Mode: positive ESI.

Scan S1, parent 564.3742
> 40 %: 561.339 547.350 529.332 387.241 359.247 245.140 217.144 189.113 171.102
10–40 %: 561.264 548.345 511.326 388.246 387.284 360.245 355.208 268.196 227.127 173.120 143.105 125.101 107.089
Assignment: No annotation. Observed at 5.2 min.

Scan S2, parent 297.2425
> 40 %: 279.232 [C18H31O2+ (H2O lost)]
10–40 %: 297.245 [precursor] 280.233 261.221 [C18H29O+ (2 H2O lost)] 233.227 [C17H29+ (CH2O2 + H2O lost)] 149.132 [C11H17+] 137.132 [C10H17+] 135.117 [C10H15+] 133.066 [C9H9O+] 127.113 [C8H15O+] 121.099 109.102 [C8H13+] 95.085 [C7H11+]
≤ 10 %: 243.209 195.140 175.096 157.087 136.122 125.096 [C8H13O+] 123.118 [C9H15+] 107.085 [C8H11+] 83.086 [C6H11+]
Assignment: Ion formula C18H33O3+; adduct and structure open. (p = 1.00). Observed at 5.0 min.

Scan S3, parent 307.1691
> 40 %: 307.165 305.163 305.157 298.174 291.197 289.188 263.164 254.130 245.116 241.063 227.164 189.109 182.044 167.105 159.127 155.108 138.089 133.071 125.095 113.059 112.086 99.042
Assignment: Unknown. Observed at 3.7 min.

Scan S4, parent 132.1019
> 40 %: 132.102 [precursor] 86.096 [C5H12N+ (CH2O2 lost)]
10–40 %: 116.075 87.104 86.020
≤ 10 %: 111.042
Assignment: Ion C6H14NO2+, likely [M+H]+ of C6H13NO2; structure open. Class: Carboxylic acids and derivatives. (p = 0.96). Observed at 3.5 min.
Ranked candidates for C6H13NO2 [M+H]+: 0.09 Leucine, CC(C)CC(N)C(=O)O; 0.03 Isoleucine, CCC(C)C(N)C(=O)O; 0.88 other

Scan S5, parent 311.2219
> 40 %: 311.222 [precursor] 309.226 295.191 [C17H27O4+ (CH4 lost)] 293.210 [C18H29O3+ (H2O lost)] 211.170 [C13H23O2+] 209.117 [C12H17O3+] 193.158 [C13H21O+]
10–40 %: 294.211 276.199 275.201 [C18H27O2+ (2 H2O lost)] 207.138 [C13H19O2+] 163.111 159.116 155.108 149.092 133.102 [C10H13+] 127.112 [C8H15O+] 127.076 [C7H11O2+] 125.096 [C8H13O+] 123.077 107.088 85.064 [C5H9O+]
Assignment: Ion formula C18H31O4+; adduct and structure open. (p = 0.99). Observed at 3.8 min.

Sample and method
Species: Homo sapiens
Acquired on: maXis
Study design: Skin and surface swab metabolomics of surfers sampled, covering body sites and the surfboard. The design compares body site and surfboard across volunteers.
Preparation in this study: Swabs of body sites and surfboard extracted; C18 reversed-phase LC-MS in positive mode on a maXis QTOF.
Material: skin swab: Chest
Method: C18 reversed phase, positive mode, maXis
Data set: Surferbiome Ireland
